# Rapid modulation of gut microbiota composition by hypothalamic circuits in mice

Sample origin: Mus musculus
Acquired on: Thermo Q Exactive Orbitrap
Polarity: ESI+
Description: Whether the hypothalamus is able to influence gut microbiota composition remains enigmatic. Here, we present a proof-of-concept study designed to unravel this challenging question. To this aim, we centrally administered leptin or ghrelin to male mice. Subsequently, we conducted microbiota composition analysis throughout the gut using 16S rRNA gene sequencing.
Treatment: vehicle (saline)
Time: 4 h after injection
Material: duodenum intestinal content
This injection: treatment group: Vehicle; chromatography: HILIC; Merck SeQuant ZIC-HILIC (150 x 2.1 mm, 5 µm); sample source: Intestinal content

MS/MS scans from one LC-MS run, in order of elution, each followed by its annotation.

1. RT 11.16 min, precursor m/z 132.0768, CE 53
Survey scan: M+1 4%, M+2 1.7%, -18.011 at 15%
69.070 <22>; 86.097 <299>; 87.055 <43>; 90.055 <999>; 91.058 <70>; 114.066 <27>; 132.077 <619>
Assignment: [M+H]+ of C4H9N3O2. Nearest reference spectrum Creatine, CN(CC(=O)O)C(=N)N; the fit is partial, so an isomer is as likely. (Carboxylic acids and derivatives).
Assigned peaks: 132.077 = C4H10N3O2+ precursor; 114.066 = C4H8N3O+ (loss of H2O); 90.055 = C3H8NO2+ (loss of CH2N2); 87.055 = C3H7N2O+ (loss of CH3NO)

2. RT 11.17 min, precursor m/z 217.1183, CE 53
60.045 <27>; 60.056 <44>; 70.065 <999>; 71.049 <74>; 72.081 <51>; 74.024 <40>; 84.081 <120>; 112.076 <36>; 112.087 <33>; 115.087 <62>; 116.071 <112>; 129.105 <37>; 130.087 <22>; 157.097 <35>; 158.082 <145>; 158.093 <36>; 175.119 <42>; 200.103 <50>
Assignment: Ion C9H17N2O4+, likely [M+H]+ of C9H16N2O4; structure open. Likely class: Carboxylic acids and derivatives.
Candidates for C9H16N2O4 [M+H]+, with the chance of each: 2,5-Bis(acetylamino)pentanoic acid, CC(=O)NCCCC(NC(C)=O)C(=O)O, p=27%; 5-amino-2-(diacetylamino)pentanoic acid, CC(=O)N(C(C)=O)C(CCCN)C(=O)O, p=4%; none of these, p=69%
Assigned peaks: 158.082 = C7H12NO3+ (loss of C2H5NO); 116.071 = C5H10NO2+; 115.087 = C5H11N2O+; 84.081 = C5H10N+; 72.081 = C4H10N+; 71.049 = C4H7O+; 70.065 = C4H8N+

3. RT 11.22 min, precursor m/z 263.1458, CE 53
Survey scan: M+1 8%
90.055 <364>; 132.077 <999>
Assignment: Ion formula C8H19N6O4+; adduct and structure open. Likely class: Carboxylic acids and derivatives.
Assigned peaks: 132.077 = C4H10N3O2+; 90.055 = C3H8NO2+

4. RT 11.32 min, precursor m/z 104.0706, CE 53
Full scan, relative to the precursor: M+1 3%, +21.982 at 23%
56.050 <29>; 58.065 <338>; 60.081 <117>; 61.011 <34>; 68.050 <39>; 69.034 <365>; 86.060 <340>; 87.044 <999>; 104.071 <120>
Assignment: Level 2: gamma-Aminobutyric acid | C4H9NO2 | [M+H]+ | C(=O)(O)CCCN Could also be 3-aminoisobutanoic acid (CC(CN)C(=O)O).
Assigned peaks: 104.071 = C4H10NO2+ precursor; 87.044 = C4H7O2+ (loss of NH3); 86.060 = C4H8NO+ (loss of H2O); 69.034 = C4H5O+ (loss of H2O + NH3); 68.050 = C4H6N+ (loss of 2 H2O); 60.081 = C3H10N+ (loss of CO2)

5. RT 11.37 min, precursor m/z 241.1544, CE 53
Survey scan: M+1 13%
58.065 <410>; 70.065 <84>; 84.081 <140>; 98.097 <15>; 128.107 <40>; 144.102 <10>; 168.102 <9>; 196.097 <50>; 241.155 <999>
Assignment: Ion formula C12H21N2O3+; adduct and structure open. Likely class: Carboxylic acids and derivatives.
Candidates, with the chance of each: N,N-dimethyl-prolyl-proline, C[N+]1(C)CCCC1C(=O)N1CCCC1C(=O)O as [M]+, p=30%; CN(C)CCC=CC(=O)N1CCCC1C(=O)O as [M+H]+ (in silico), p=3%; none of these, p=67%
Assigned peaks: 241.155 = C12H21N2O3+ precursor; 196.097 = C10H14NO3+ (loss of C2H7N); 128.107 = C7H14NO+; 84.081 = C5H10N+; 70.065 = C4H8N+; 58.065 = C3H8N+

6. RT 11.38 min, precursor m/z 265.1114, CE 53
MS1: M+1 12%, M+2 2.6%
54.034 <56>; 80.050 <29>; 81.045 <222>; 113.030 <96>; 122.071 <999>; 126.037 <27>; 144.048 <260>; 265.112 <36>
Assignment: Putatively Thiamine (C12H17N4OS, [M]+): Cc1ncc(C[n+]2csc(CCO)c2C)c(=N)[nH]1. Class: Organoheterocyclic compounds / Diazines.
Assigned peaks: 265.112 = C12H17N4OS+ precursor; 144.048 = C6H10NOS+; 126.037 = C6H8NS+; 122.071 = C6H8N3+; 81.045 = C4H5N2+; 80.050 = C5H6N+; 54.034 = C3H4N+

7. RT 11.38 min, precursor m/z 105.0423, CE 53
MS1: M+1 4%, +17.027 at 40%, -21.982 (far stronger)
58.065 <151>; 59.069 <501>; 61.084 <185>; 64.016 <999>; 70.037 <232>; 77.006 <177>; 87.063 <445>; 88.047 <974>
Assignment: No confident match or formula.

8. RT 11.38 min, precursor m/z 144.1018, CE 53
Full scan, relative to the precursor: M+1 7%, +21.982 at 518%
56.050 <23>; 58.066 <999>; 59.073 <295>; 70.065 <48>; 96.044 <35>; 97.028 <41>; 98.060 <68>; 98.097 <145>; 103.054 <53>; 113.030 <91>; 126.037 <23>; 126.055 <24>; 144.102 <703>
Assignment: Ion formula C7H14NO2+; adduct and structure open.
Assigned peaks: 144.102 = C7H14NO2+ precursor; 98.097 = C6H12N+ (loss of CH2O2); 98.060 = C5H8NO+ (loss of C2H6O); 70.065 = C4H8N+ (loss of C3H6O2); 58.066 = C3H8N+ (loss of C4H6O2)

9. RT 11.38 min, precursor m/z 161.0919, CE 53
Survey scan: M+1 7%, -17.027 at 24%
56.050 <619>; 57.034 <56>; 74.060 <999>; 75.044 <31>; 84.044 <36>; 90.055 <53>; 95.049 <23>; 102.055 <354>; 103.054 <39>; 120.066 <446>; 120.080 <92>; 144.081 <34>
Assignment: Ion formula C6H13N2O3+; adduct and structure open. Likely class: Carboxylic acids and derivatives.
Assigned peaks: 120.066 = C4H10NO3+ (loss of C2H3N); 102.055 = C4H8NO2+ (loss of C2H5NO); 90.055 = C3H8NO2+ (loss of C3H5NO); 74.060 = C3H8NO+ (loss of C3H5NO2); 57.034 = C3H5O+; 56.050 = C3H6N+

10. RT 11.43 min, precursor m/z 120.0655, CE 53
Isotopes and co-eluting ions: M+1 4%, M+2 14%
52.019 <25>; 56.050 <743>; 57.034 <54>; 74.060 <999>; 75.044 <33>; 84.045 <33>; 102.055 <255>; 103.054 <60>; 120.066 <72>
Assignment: Ion formula C4H10NO3+; adduct and structure open. Likely class: Carboxylic acids and derivatives.
Assigned peaks: 120.066 = C4H10NO3+ precursor; 102.055 = C4H8NO2+ (loss of H2O); 74.060 = C3H8NO+ (loss of CH2O2); 57.034 = C3H5O+ (loss of CH5NO2); 56.050 = C3H6N+ (loss of CH2O2 + H2O)

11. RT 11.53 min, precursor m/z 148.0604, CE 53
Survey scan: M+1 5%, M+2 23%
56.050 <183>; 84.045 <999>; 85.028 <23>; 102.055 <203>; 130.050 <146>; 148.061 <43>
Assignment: [M+H]+ of C5H9NO4: glutamic acid, NC(CCC(=O)O)C(=O)O. Likely class: Carboxylic acids and derivatives.
Candidates for C5H9NO4 [M+H]+, with the chance of each: glutamic acid, NC(CCC(=O)O)C(=O)O, p=93%; none of these, p=7%
Assigned peaks: 148.061 = C5H10NO4+ precursor; 130.050 = C5H8NO3+ (loss of H2O); 102.055 = C4H8NO2+ (loss of CH2O2); 84.045 = C4H6NO+ (loss of CH2O2 + H2O); 56.050 = C3H6N+ (loss of C2H4O4)

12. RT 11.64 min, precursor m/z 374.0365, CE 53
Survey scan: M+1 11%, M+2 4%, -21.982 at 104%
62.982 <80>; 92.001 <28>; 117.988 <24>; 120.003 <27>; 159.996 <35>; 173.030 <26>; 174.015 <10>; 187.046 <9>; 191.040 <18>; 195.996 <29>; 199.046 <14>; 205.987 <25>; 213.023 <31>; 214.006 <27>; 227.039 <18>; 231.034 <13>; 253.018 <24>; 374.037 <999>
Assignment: No confident match or formula.

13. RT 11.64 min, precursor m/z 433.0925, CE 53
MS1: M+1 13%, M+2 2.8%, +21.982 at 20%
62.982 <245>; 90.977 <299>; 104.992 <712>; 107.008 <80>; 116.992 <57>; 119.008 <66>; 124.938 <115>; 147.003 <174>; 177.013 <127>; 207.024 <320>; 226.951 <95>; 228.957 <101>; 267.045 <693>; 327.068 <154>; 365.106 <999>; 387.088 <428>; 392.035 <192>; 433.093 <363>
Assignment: Unknown.

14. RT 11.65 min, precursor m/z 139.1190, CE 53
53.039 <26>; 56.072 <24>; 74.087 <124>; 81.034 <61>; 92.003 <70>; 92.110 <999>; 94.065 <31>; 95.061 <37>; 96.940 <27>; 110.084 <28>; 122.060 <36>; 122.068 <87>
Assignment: No annotation.

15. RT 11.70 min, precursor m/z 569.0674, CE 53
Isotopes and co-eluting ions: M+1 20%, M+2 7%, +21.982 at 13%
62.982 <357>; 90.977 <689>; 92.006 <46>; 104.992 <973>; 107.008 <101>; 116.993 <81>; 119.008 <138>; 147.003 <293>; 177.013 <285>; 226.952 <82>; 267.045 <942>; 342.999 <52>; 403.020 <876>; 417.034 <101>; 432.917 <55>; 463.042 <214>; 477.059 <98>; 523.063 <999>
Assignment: Unknown.

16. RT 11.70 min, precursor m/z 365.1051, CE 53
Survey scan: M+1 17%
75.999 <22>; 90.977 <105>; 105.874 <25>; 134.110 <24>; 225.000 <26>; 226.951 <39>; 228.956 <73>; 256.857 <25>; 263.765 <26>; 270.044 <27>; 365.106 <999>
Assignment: Unknown.

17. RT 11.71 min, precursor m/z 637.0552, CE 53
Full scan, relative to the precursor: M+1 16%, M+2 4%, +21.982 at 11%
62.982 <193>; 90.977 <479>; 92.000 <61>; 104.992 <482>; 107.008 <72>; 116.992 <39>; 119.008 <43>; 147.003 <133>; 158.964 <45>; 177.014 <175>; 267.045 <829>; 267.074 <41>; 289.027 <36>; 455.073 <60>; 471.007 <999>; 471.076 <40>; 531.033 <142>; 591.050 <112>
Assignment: No annotation.

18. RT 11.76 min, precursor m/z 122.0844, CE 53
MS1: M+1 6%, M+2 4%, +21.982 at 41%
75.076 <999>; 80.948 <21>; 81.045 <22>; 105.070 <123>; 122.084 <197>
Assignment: No annotation.

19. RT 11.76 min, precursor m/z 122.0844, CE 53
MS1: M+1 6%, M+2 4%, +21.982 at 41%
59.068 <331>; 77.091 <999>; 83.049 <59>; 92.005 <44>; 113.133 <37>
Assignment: Unknown.

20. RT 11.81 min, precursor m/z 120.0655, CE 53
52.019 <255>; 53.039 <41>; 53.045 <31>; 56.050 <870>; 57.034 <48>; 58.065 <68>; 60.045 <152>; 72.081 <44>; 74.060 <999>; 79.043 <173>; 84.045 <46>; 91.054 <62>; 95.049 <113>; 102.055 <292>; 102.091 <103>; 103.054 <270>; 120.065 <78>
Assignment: Ion C4H10NO3+, likely [M+H]+ of C4H9NO3; structure open. Likely class: Carboxylic acids and derivatives.
Candidates for C4H9NO3 [M+H]+, with the chance of each: threonine, CC(O)C(N)C(=O)O, p=15%; none of these, p=85%
Assigned peaks: 120.065 = C4H10NO3+ precursor; 102.055 = C4H8NO2+ (loss of H2O); 84.045 = C4H6NO+ (loss of 2 H2O); 74.060 = C3H8NO+ (loss of CH2O2); 60.045 = C2H6NO+ (loss of C2H4O2); 58.065 = C3H8N+ (loss of CH2O3); 57.034 = C3H5O+ (loss of CH5NO2); 56.050 = C3H6N+ (loss of CH2O2 + H2O); 52.019 = C3H2N+ (loss of CH8O3)

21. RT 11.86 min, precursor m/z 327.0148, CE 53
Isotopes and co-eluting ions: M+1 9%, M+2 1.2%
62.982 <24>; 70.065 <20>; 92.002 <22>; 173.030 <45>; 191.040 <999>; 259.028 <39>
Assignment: No annotation.

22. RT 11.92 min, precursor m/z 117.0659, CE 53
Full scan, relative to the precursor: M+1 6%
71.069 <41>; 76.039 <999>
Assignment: Ion formula C4H9N2O2+; adduct and structure open. Likely class: Carboxylic acids and derivatives.
Assigned peaks: 76.039 = C2H6NO2+ (loss of C2H3N)

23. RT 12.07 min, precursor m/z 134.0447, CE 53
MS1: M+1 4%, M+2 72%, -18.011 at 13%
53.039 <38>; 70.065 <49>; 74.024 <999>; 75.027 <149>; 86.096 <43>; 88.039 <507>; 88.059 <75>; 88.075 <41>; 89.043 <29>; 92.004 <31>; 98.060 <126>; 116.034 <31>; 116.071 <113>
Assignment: [M+H]+ of C4H7NO4: Aspartic acid, NC(CC(=O)O)C(=O)O. Likely class: Carboxylic acids and derivatives.
Candidates for C4H7NO4 [M+H]+, with the chance of each: Aspartic acid, NC(CC(=O)O)C(=O)O, p=94%; none of these, p=6%
Assigned peaks: 88.039 = C3H6NO2+ (loss of CH2O2); 74.024 = C2H4NO2+ (loss of C2H4O2)

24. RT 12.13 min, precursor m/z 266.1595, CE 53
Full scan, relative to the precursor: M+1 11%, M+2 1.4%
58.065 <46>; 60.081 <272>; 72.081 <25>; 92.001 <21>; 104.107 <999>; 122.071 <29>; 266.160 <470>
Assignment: Ion C11H24NO6+, likely [M]+ of C11H24NO6; structure open. Likely class: Organooxygen compounds.
Candidates for C11H24NO6 [M]+, with the chance of each: C[N+](C)(C)CCOC1OC(CO)C(O)C(O)C1O, p=49%; C[N+](C)(C)CCOC1(CO)OC(CO)C(O)C1O (in silico), p=5%; none of these, p=46%
Assigned peaks: 266.160 = C11H24NO6+ precursor; 104.107 = C5H14NO+; 60.081 = C3H10N+; 58.065 = C3H8N+

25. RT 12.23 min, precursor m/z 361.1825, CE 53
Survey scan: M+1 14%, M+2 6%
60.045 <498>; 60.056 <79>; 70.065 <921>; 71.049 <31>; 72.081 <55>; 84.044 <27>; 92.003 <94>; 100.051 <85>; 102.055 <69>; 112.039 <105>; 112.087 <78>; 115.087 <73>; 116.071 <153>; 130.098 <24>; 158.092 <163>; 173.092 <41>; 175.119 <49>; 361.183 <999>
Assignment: Ion C13H25N6O6+, likely [M+H]+ of C13H24N6O6; structure open. Likely class: Polypeptides.
Assigned peaks: 361.183 = C13H25N6O6+ precursor; 175.119 = C6H15N4O2+; 173.092 = C7H13N2O3+; 158.092 = C6H12N3O2+; 116.071 = C5H10NO2+; 115.087 = C5H11N2O+; 112.087 = C5H10N3+; 112.039 = C5H6NO2+; 102.055 = C4H8NO2+; 100.051 = C3H6N3O+; 72.081 = C4H10N+; 70.065 = C4H8N+; 60.045 = C2H6NO+

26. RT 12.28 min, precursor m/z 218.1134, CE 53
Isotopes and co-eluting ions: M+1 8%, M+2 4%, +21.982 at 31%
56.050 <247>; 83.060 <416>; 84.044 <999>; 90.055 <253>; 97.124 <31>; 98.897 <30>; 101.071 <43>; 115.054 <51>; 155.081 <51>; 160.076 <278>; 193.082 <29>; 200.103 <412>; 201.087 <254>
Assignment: Ion C8H16N3O4+, likely [M+H]+ of C8H15N3O4; structure open. Likely class: Carboxylic acids and derivatives.
Candidates for C8H15N3O4 [M+H]+, with the chance of each: H-Gln-Ala-OH, CC(NC(=O)C(N)CCC(N)=O)C(=O)O, p=52%; none of these, p=48%
Assigned peaks: 201.087 = C8H13N2O4+ (loss of NH3); 200.103 = C8H14N3O3+ (loss of H2O); 155.081 = C7H11N2O2+ (loss of CH5NO2); 101.071 = C4H9N2O+; 90.055 = C3H8NO2+; 84.044 = C4H6NO+; 83.060 = C4H7N2+; 56.050 = C3H6N+

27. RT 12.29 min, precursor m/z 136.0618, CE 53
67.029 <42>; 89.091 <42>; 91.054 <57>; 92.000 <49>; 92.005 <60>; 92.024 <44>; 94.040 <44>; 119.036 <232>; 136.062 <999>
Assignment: Ion formula C5H6N5+; adduct and structure open.
Assigned peaks: 136.062 = C5H6N5+ precursor; 119.036 = C5H3N4+ (loss of NH3); 94.040 = C4H4N3+ (loss of CH2N2); 92.024 = C4H2N3+ (loss of CH4N2); 67.029 = C3H3N2+ (loss of C2H3N3)

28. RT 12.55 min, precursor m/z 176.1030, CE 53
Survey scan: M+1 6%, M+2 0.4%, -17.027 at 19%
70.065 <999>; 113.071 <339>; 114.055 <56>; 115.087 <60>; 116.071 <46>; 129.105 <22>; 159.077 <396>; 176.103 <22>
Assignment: [M+H]+ of Citrulline (C6H13N3O3); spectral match. NC(=O)NCCCC(N)C(=O)O.
Assigned peaks: 176.103 = C6H14N3O3+ precursor; 159.077 = C6H11N2O3+ (loss of NH3); 116.071 = C5H10NO2+ (loss of CH4N2O); 115.087 = C5H11N2O+ (loss of CH3NO2); 114.055 = C5H8NO2+ (loss of CH6N2O); 113.071 = C5H9N2O+ (loss of CH5NO2); 70.065 = C4H8N+

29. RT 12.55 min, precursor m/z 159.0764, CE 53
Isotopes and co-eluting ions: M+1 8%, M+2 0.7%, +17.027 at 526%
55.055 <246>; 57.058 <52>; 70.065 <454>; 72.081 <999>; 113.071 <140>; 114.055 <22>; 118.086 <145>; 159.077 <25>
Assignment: Ion formula C6H11N2O3+; adduct and structure open.
Assigned peaks: 159.077 = C6H11N2O3+ precursor; 113.071 = C5H9N2O+ (loss of CH2O2); 72.081 = C4H10N+ (loss of C2HNO3); 70.065 = C4H8N+ (loss of C2H3NO3); 55.055 = C4H7+
